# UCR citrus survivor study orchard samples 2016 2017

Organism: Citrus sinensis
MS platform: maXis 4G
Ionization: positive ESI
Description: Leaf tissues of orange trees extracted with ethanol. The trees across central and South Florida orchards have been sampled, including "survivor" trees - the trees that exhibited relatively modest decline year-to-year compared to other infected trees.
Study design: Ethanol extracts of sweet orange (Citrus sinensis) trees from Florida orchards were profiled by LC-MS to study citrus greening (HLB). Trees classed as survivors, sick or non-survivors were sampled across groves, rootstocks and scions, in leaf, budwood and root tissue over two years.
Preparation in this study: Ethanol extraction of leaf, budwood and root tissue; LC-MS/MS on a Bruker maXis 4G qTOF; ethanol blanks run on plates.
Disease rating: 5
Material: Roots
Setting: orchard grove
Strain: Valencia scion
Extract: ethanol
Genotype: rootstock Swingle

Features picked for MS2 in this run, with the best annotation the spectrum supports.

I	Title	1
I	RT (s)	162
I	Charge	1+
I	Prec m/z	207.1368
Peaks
207.1342/100% (C13H19O2+ precursor)
161.1312/92% (C12H17+ (loss of CH2O2))
122.1073/33%
121.1001/25% (C9H13+ (loss of C4H6O2))
189.1237/22%
162.1317/19%
179.1448/15%
123.0793/12% (C8H11O+ (loss of C5H8O))
151.0699/10%
93.0712/10%
133.0604/9%
143.0677/8%
119.0495/8% (C8H7O+ (loss of C5H12O))
178.1026/8%
119.0857/7% (C9H11+ (loss of C4H8O2))
87.0414/7%
118.0758/7%
139.1181/7%
147.0371/7%
171.1189/7%
153.0856/7%
164.0058/7%
120.0848/6%
165.1056/6%
127.0751/6% (C7H11O2+ (loss of C6H8))
146.9585/6%
147.0605/6%
153.1137/6%
136.0118/6%
147.1141/6% (C11H15+ (loss of C2H4O2))
166.0622/6%
175.0382/6%
145.0986/5% (C11H13+ (loss of C2H6O2))
107.0863/5% (C8H11+)
120.0534/5%
176.0145/5%
Interpretation: Composition C13H19O2+; not identified further.

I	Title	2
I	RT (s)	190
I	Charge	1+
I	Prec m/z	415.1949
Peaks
121.1004/100% (C9H13+)
311.1470/88% (C16H23O6+)
149.0935/83% (C10H13O+)
167.1067/48% (C10H15O2+)
119.0849/39% (C9H11+)
293.1407/16%
93.0709/15% (C7H9+)
131.0869/15%
97.0290/14% (C5H5O2+)
312.1516/14%
283.1479/13%
311.0842/11%
285.0891/10%
129.0583/9%
109.0341/8%
111.0408/8%
245.1074/7%
76.0370/7%
83.0464/6%
311.1819/6% (C17H27O5+)
318.1259/6%
79.0523/6% (C6H7+)
415.1899/6% (C20H31O9+ precursor)
317.1372/6% (C18H21O5+ (loss of C2H10O4))
175.1085/6%
272.1639/6%
294.1533/6%
91.0541/5% (C7H7+)
196.9928/5% (C4H5O9+)
173.0234/5%
241.1284/5% (C9H21O7+)
253.0912/5% (C9H17O8+)
335.0817/5%
385.1160/5%
115.0556/5%
119.0646/5%
Interpretation: Composition C20H31O9+; not identified further.

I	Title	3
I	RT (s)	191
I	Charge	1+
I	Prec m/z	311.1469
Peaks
149.0951/100% (C10H13O+)
311.1451/68% (C16H23O6+ precursor)
121.1004/41% (C9H13+)
293.1367/34% (C16H21O5+ (loss of H2O))
167.1064/22% (C10H15O2+)
261.0656/13%
293.1102/11%
119.0805/9%
79.0541/8% (C6H7+)
150.0969/8%
309.1906/8%
269.1014/8% (C13H17O6+ (loss of C3H6))
107.0860/8% (C8H11+)
243.0807/7%
199.1058/7%
270.1008/7%
93.0677/7% (C7H9+)
264.3242/6%
291.0923/6%
302.1104/6%
83.0491/6% (C5H7O+)
86.0299/6%
146.0135/6%
155.0717/6%
233.1570/6%
125.0578/5% (C7H9O2+)
131.0753/5%
123.1115/5%
181.0842/5% (C10H13O3+)
147.0792/5% (C10H11O+)
161.1171/5% (C8H17O3+)
242.1154/5%
261.0182/5%
309.1266/5%
283.1650/5%
291.1932/5%
Interpretation: Composition C16H23O6+; not identified further. May be an in-source fragment.

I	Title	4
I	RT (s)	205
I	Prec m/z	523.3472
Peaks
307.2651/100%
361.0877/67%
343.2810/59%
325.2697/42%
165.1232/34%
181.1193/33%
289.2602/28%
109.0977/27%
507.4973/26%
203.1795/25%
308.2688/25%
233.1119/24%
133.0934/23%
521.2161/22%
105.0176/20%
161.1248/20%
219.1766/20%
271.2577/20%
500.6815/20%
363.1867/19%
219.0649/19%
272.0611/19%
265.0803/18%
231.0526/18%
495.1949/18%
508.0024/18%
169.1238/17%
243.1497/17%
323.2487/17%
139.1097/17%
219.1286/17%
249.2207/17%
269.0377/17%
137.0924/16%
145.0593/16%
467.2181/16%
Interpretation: Unknown.

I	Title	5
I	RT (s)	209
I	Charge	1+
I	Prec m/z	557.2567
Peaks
273.1467/100% (C17H21O3+)
291.1576/43% (C17H23O4+)
435.2013/30% (C23H31O8+)
255.1372/27% (C17H19O2+)
274.1507/20%
417.1854/13%
453.2091/10% (C23H33O9+)
292.1560/8%
203.1059/7% (C13H15O2+)
187.0722/5% (C12H11O2+)
133.0273/5% (C8H5O2+)
418.1893/5%
555.1800/4%
177.0898/4%
159.0782/4%
185.0923/3%
399.1802/3%
227.1413/3%
213.1303/3%
435.1428/3%
163.0759/3%
277.0640/3%
256.1370/2%
554.2673/2%
177.0526/2%
537.2078/2%
135.0379/2%
555.2219/2%
449.1462/2%
275.1534/2%
436.2075/2%
207.0595/2%
233.1115/2%
251.1299/2%
134.0312/2%
259.1016/2%
Interpretation: Ion C27H41O12+, likely [M+H]+ of C27H40O12; structure open.

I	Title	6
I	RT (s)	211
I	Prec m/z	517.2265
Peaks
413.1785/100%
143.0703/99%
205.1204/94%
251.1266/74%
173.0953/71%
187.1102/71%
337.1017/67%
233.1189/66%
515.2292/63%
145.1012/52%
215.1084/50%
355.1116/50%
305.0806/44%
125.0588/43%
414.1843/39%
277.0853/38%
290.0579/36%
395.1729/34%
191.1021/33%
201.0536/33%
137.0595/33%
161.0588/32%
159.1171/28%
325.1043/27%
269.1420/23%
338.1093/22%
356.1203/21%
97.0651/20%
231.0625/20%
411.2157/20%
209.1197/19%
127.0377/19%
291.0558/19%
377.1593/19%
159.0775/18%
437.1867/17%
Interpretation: Not annotated.

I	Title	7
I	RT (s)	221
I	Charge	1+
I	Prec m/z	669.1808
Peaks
301.0691/100% (C16H13O6+)
669.1821/30% (C33H33O15+ precursor)
207.0639/18% (C11H11O4+)
361.0902/15% (C18H17O8+)
302.0732/14%
286.0465/10%
175.0377/6% (C10H7O3+)
251.1255/6% (C14H19O4+)
258.0516/5%
369.1159/5% (C17H21O9+)
233.1145/4% (C14H17O3+)
362.0925/4%
603.2109/4%
125.0604/4%
215.1021/3%
173.0992/3%
457.2080/2%
413.1830/2%
667.1990/2%
502.3331/2%
649.2215/2%
143.0678/2%
Interpretation: Ion C33H33O15+, likely [M+H]+ of C33H32O15; structure open. Likely class: Flavonoids.
Ranked candidates for C33H32O15 [M+H]+: COc1cc(-c2cc(=O)c3c(O)cc(OC4OC(COC(=O)C=Cc5cc(OC)c(O)c(OC)c5)C(O)C(O)C4O)cc3o2)ccc1O (in silico) 15%; COc1cc(C=CC(=O)OCC2OC(Oc3cc4oc(-c5ccc(O)cc5)cc(=O)c4c(O)c3OC)C(O)C(O)C2O)cc(OC)c1O 7%; none of these 78%

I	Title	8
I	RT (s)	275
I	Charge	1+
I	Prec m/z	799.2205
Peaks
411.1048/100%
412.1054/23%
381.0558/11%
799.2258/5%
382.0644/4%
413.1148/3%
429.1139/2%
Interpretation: Composition C40H40NaO16+; not identified further. Likely class: Flavonoids.

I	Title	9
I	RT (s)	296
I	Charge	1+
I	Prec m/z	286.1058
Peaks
286.1049/100% (C16H16NO4+ precursor)
271.0821/48%
225.0755/24%
253.0717/15%
272.0874/8%
271.0493/5%
119.0380/5%
225.0513/4% (C14H9O3+ (loss of C2H7NO))
186.0558/4%
254.0547/4%
258.0789/4%
256.0647/4%
180.9654/3%
270.0674/3%
237.0764/3%
164.0771/3%
284.1335/3%
226.0821/3% (C14H12NO2+ (loss of C2H4O2))
233.0420/3%
235.9889/3%
198.9938/3%
231.9322/3%
255.1360/3%
262.9438/3%
273.0086/3%
195.0656/3% (C10H11O4+ (loss of C6H5N))
199.0560/3%
263.1017/3%
169.0849/2%
177.0345/2%
274.9161/2%
171.0257/2%
244.0849/2%
270.9207/2%
274.1302/2%
215.0528/2%
Interpretation: Ion C16H16NO4+, likely [M+H]+ of C16H15NO4; structure open.
Ranked candidates for C16H15NO4 [M+H]+: Arborinine, COc1cc2c(c(O)c1OC)c(=O)c1ccccc1n2C 7%; 2-hydroxy-1,3-dimethoxy-10-methylacridin-9-one, COc1cc2c(c(OC)c1O)c(=O)c1ccccc1n2C 6%; none of these 87%

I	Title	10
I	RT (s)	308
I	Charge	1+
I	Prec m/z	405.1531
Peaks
241.0697/100% (C11H13O6+)
405.1517/87% (C21H25O8+ precursor)
403.1356/61%
226.0453/30%
211.0219/30% (C9H7O6+)
183.0282/14% (C8H7O5+)
227.0472/11%
373.0836/9%
388.1086/6%
242.0692/5%
244.0539/5%
342.1079/5%
370.1100/4%
229.0337/4% (C9H9O7+)
212.0197/4%
153.0512/4%
345.0984/4%
374.1007/4%
326.0869/4%
285.1096/3%
389.1228/3%
337.3582/3%
371.8036/3%
387.1036/3%
215.2747/3%
303.0812/3%
369.0901/3%
296.0468/3%
330.0704/3%
341.9165/3%
387.3039/3%
179.0263/3%
184.0333/3%
187.0582/3%
345.0542/3%
375.1961/3%
Interpretation: Ion C21H25O8+, likely [M+H]+ of C21H24O8; structure open.
Ranked candidates for C21H24O8 [M+H]+: Citromitin, COc1ccc(C2CC(=O)c3c(OC)c(OC)c(OC)c(OC)c3O2)cc1OC 41%; COc1c(C)cc(C2CC(=O)c3c(OC)c(OC)c(OC)c(OC)c3O2)cc1O 5%; COc1ccc(C=CC(=O)c2c(O)c(OC)c(OC)c(OC)c2OC)cc1OC 5%; none of these 49%

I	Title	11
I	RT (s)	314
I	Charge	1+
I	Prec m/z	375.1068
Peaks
375.1069/100% (C19H19O8+ precursor)
345.0587/33% (C17H13O8+ (loss of C2H6))
373.1861/23%
327.0471/16% (C17H11O7+ (loss of C2H8O))
360.0827/7%
187.0946/6%
330.0347/4%
346.0648/4%
169.0107/4% (C7H5O5+)
302.0428/4%
342.0772/3%
197.0063/3% (C8H5O6+)
317.0620/3% (C16H13O7+ (loss of C3H6O))
111.0432/3% (C6H7O2+)
328.0519/2%
129.0520/2% (C6H9O3+)
188.0997/2%
361.0854/2%
373.1330/2%
245.1399/2%
101.0582/1% (C5H9O2+)
347.0708/1%
227.0542/1%
169.0828/1%
331.0446/1%
318.0679/1%
149.0571/1%
215.0196/1%
314.0785/1%
359.0733/1%
299.0518/1%
329.0120/1%
212.0318/1%
338.0707/1%
353.1018/1%
224.0427/1%
Interpretation: Composition C19H19O8+; not identified further. Likely class: Flavonoids.

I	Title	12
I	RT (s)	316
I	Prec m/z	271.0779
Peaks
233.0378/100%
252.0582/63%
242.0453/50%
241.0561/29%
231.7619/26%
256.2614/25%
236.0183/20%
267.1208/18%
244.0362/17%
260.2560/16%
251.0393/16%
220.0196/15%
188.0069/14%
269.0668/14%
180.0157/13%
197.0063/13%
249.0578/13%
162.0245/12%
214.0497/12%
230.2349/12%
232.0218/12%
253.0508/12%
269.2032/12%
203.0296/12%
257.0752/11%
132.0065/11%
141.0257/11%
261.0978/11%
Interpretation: Unknown.

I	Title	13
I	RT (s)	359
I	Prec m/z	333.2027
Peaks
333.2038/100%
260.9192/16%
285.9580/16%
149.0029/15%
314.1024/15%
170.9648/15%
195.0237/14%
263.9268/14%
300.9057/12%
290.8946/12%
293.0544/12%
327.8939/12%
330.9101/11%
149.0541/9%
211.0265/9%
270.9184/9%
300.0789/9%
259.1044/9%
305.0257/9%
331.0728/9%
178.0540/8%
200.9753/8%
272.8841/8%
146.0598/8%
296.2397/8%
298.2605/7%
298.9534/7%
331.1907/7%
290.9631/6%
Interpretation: No annotation.

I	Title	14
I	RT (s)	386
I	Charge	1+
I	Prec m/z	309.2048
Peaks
291.1938/100% (C18H27O3+ (loss of H2O))
292.1982/16%
223.1317/12% (C13H19O3+ (loss of C5H10O))
273.1855/5% (C18H25O2+ (loss of 2 H2O))
109.0982/5%
309.2040/5% (C18H29O4+ precursor)
233.1607/3%
83.0855/3%
195.1374/3%
121.1019/3%
181.1248/3%
93.0665/3%
249.9024/2%
274.1866/2%
145.0988/2%
265.0930/2%
81.0699/2%
Interpretation: Ion C18H29O4+, likely [M+H]+ of C18H28O4; structure open.
